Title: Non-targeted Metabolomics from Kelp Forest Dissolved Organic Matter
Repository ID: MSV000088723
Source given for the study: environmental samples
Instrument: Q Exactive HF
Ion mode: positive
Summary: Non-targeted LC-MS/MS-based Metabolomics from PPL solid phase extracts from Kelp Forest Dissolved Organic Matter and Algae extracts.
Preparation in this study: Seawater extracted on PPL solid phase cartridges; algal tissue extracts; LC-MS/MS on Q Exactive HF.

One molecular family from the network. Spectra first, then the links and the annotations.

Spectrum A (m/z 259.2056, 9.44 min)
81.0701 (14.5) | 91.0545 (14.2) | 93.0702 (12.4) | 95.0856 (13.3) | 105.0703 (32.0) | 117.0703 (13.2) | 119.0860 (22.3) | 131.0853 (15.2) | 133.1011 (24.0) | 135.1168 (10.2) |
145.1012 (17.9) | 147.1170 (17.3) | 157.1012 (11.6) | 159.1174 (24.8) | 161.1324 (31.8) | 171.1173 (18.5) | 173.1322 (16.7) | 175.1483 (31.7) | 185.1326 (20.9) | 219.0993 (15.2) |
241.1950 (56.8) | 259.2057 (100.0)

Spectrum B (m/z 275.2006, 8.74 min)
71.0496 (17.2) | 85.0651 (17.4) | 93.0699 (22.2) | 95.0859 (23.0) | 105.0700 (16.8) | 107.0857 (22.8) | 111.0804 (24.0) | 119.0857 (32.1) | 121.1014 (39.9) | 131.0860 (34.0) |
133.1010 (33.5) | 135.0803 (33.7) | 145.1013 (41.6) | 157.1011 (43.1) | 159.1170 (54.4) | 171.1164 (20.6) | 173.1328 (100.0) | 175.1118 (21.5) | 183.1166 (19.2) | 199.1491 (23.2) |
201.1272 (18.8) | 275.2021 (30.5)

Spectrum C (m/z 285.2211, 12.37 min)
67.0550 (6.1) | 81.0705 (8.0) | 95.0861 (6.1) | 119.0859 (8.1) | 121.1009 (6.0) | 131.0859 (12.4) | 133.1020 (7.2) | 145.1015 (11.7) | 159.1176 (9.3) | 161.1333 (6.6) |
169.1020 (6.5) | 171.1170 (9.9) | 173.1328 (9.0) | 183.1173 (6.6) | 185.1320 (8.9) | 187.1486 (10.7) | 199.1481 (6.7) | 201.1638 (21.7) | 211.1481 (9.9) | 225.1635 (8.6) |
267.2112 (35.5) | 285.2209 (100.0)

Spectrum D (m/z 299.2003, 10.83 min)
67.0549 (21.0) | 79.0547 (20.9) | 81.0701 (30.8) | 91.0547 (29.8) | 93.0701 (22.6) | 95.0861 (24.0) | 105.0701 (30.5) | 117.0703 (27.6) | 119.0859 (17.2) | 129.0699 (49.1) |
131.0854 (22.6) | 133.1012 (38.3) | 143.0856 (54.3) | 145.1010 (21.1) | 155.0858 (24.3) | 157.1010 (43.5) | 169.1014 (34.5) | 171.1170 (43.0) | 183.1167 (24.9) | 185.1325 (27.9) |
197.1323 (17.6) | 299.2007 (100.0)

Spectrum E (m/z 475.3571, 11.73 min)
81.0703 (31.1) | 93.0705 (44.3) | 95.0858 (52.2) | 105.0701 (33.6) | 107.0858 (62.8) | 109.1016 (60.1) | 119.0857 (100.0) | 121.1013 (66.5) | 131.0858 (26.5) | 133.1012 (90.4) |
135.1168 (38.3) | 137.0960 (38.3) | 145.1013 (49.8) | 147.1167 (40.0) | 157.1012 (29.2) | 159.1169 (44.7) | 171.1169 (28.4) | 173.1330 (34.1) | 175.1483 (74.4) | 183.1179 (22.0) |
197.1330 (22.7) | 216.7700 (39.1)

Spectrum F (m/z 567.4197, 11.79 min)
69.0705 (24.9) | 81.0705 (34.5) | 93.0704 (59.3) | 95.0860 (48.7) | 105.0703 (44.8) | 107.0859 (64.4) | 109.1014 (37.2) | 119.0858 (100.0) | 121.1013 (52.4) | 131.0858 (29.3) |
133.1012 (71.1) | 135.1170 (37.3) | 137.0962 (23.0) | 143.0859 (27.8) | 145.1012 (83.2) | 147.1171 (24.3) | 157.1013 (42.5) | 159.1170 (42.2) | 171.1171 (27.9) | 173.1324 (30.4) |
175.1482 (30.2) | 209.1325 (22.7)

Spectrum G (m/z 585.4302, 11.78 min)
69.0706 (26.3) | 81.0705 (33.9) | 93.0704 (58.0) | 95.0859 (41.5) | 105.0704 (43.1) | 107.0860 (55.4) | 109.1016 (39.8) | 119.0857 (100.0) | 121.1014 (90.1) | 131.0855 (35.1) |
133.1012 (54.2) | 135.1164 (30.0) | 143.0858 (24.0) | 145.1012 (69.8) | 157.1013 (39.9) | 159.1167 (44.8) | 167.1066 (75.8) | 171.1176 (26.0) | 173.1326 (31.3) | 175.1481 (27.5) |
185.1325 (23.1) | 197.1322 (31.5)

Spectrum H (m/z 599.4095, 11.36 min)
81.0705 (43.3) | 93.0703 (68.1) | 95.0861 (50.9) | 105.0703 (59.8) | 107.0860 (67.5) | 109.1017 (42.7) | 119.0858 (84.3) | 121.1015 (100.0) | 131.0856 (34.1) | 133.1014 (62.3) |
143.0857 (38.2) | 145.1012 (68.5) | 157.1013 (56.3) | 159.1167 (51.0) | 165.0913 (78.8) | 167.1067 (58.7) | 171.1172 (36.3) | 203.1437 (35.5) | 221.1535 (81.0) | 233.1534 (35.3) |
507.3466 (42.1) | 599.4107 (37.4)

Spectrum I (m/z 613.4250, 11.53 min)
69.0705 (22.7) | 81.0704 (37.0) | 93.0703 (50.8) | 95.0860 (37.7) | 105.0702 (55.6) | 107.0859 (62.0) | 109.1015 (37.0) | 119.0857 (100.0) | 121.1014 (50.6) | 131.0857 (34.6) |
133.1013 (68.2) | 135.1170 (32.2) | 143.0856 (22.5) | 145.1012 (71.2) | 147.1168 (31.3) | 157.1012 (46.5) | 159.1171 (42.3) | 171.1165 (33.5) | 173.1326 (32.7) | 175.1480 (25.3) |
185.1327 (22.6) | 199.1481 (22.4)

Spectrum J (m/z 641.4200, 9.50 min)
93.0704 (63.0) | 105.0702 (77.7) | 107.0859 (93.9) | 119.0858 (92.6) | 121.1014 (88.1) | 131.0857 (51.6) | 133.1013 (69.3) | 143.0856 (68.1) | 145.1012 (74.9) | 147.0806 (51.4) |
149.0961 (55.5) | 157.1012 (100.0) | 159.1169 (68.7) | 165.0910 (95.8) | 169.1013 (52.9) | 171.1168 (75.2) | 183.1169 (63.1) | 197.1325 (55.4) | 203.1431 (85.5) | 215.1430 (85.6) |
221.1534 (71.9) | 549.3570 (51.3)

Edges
G - F: 18.0106 (+H2O)
H - G: 13.9793 (+O -H2)
I - F: 46.0053 (+CH2O2)
F - E: 92.0626 (+C7H8)
F - B: 292.2191 (+C22H28)
F - D: 268.2194 (+C20H28)
J - H: 42.0104 (+C2H2O)
E - A: 216.1514 (+C15H20O)
C - A: 26.0155 (+C2H2)

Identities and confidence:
G: Tentative: Antheraxanthin (C40H56O3, [M+H]+), CC(C=CC=C(C)C=CC1=C(C)CC(O)CC1(C)C)=CC=CC=C(C)C=CC=C(C)C=CC12OC1(C)CC(O)CC2(C)C, or a close isomer. Belongs to Lipids and lipid-like molecules > Prenol lipids.
F: Composition C40H55O2+; not identified further. Class: Prenol lipids.
H: Composition C40H55O4+; not identified further. Class: Prenol lipids.
I: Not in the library, but it fragments like Astaxanthin (CC(C=CC=C(C)C=CC1C(C)C(=O)C(=O)CC1(C)C)=CC=CC=C(C)C=CC=C(C)C=CC1C(C)C(=O)C(=O)CC1(C)C) offset by +16.0313 = +CH4. 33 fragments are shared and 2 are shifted. So [M+H]+ of C41H56O4. The link is tentative.
E: Fragment formulas: 175.1483 C13H19+, 133.1012 C10H13+, 119.0857 C9H11+. Formula only (level 4): ion C33H47O2+; adduct uncertain.
B: Composition C18H27O2+; not identified further. Class: Prenol lipids.
D: Composition C20H27O2+; not identified further.
J: Peaks explained: 165.0910 C10H13O2+, 157.1012 C12H13+. Likely formula C42H56O5 ([M+H]+, ion C42H57O5+).
A: Composition C18H27O+; not identified further. Class: Fatty Acyls.
C: Composition C20H29O+; not identified further. Class: Fatty Acyls.
